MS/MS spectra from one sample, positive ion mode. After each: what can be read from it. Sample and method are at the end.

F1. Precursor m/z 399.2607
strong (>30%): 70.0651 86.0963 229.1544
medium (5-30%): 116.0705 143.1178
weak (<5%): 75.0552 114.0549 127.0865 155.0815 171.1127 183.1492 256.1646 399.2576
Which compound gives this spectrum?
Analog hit: diprotin A | CCC(C)C(N)C(=O)N1CCCC1C(=O)NC(C(=O)O)C(C)CC | [M+H]+ | delta +57.0215 | +C2H3NO. So [M+H]+ of C19H34N4O5. Treat the relationship as a lead only. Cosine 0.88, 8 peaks. Retention time: 257 s.
Peaks: 399.2576 C19H35N4O5+ (precursor) | 229.1544 C11H21N2O3+ | 183.1492 C10H19N2O+ | 155.0815 C7H11N2O2+ | 143.1178 C7H15N2O+ | 127.0865 C6H11N2O+ | 116.0705 C5H10NO2+ | 86.0963 C5H12N+ | 70.0651 C4H8N+

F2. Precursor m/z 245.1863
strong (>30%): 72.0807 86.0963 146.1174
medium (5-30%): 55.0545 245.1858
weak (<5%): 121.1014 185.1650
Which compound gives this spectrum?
Likely formula C12H24N2O3 ([M+H]+, ion C12H25N2O3+). Retention time: 259 s.
Peaks: 245.1858 C12H25N2O3+ (precursor) | 146.1174 C7H16NO2+ (loss of C5H9NO) | 86.0963 C5H12N+ | 72.0807 C4H10N+ | 55.0545 C4H7+

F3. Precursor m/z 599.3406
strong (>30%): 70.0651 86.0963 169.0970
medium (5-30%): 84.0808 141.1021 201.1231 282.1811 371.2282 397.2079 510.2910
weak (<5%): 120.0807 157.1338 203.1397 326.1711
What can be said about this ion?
Likely formula C27H46N6O9 ([M+H]+, ion C27H47N6O9+). Likely class: Polypeptides. Retention time: 258 s.
Peaks: 510.2910 C24H40N5O7+ (loss of C3H7NO2) | 397.2079 C18H29N4O6+ | 326.1711 C15H24N3O5+ | 282.1811 C14H24N3O3+ | 203.1397 C9H19N2O3+ | 201.1231 C9H17N2O3+ | 169.0970 C8H13N2O2+ | 157.1338 C8H17N2O+ | 141.1021 C7H13N2O+ | 120.0807 C8H10N+ | 86.0963 C5H12N+ | 84.0808 C5H10N+ | 70.0651 C4H8N+

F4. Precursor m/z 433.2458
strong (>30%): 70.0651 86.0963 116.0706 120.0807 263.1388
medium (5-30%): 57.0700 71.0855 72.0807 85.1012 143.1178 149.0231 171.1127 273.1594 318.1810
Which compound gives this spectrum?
Likely formula C22H32N4O5 ([M+H]+, ion C22H33N4O5+). Likely class: Polypeptides. Retention time: 260 s.
Peaks: 318.1810 C17H24N3O3+ | 273.1594 C16H21N2O2+ | 263.1388 C14H19N2O3+ | 171.1127 C8H15N2O2+ | 149.0231 C8H5O3+ | 143.1178 C7H15N2O+ | 120.0807 C8H10N+ | 116.0706 C5H10NO2+ | 86.0963 C5H12N+ | 85.1012 C6H13+ | 72.0807 C4H10N+ | 71.0855 C5H11+ | 70.0651 C4H8N+ | 57.0700 C4H9+
Ranked candidates for C22H32N4O5 [M+H]+: 14% CC(N)C(=O)NC(C(=O)NC(Cc1ccccc1)C(=O)N1CCCC1C(=O)O)C(C)C (in silico) | 86% none of these

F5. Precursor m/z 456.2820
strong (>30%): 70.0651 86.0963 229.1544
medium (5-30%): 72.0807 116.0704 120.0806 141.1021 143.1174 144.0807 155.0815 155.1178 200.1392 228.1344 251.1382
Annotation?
Likely formula C21H37N5O6 ([M+H]+, ion C21H38N5O6+). Retention time: 259 s.
Peaks: 251.1382 C13H19N2O3+ | 229.1544 C11H21N2O3+ | 228.1344 C10H18N3O3+ | 200.1392 C9H18N3O2+ | 155.1178 C8H15N2O+ | 155.0815 C7H11N2O2+ | 144.0807 C10H10N+ | 143.1174 C7H15N2O+ | 141.1021 C7H13N2O+ | 120.0806 C8H10N+ | 116.0704 C5H10NO2+ | 86.0963 C5H12N+ | 72.0807 C4H10N+ | 70.0651 C4H8N+

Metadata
Organism or sample type: Mus musculus
Mass spectrometer: Q Exactive
Study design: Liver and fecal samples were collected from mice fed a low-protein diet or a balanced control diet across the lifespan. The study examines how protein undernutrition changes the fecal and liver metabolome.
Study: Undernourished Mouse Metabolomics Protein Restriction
